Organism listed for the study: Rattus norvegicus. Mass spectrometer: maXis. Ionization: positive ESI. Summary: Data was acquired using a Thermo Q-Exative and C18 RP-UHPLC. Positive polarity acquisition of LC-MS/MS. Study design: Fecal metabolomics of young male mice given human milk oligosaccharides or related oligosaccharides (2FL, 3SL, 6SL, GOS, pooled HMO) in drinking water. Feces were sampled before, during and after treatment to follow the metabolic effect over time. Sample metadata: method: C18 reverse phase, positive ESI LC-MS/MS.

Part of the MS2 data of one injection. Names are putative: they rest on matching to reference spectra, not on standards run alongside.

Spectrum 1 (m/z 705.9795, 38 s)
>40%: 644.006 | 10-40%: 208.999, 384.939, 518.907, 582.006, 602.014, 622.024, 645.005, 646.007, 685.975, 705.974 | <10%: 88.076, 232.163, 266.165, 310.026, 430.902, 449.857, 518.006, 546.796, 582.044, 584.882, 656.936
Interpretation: Formula C19H22FNO20S2 ([M+K]+), rings plus double bonds: 9. No structure assigned.
Assigned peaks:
m/z 705.974 C19H22FKNO20S2+ precursor
m/z 685.975 C19H21KNO20S2+ loss of HF
m/z 646.007 C18H22FKNO19S+ loss of COS
m/z 622.024 C19H21KNO20+ loss of HFS2
m/z 584.882 C14H7FKO20S+
m/z 449.857 C4HFNO19S2+
m/z 88.076 C4H10NO+

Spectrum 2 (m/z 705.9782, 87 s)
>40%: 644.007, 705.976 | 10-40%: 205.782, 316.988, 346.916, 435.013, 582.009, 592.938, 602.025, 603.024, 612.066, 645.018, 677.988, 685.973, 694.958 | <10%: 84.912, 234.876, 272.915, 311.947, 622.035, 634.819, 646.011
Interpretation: Ion C19H22FKNO20S2+; neutral C19H22FNO20S2, RDBE 9; structure open.
Assigned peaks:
m/z 705.976 C19H22FKNO20S2+ precursor
m/z 685.973 C19H21KNO20S2+ loss of HF
m/z 677.988 C18H22FKNO19S2+ loss of CO
m/z 622.035 C18H21FNO20S+ loss of CHKS
m/z 603.024 C17H21FKO20+
m/z 234.876 C3KO6S2+

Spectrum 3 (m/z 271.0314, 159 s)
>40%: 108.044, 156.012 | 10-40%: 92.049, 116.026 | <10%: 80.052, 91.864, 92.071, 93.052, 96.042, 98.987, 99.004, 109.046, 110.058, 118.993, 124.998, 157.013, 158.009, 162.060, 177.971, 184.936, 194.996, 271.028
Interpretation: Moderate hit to sulfamethizole, Cc1nnc(NS(=O)(=O)c2ccc(N)cc2)s1; C9H10N4O2S2 as [M+H]+. The formula is firmer than the structure.
Assigned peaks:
m/z 156.012 C6H6NO2S+
m/z 108.044 C6H6NO+
m/z 92.049 C6H6N+
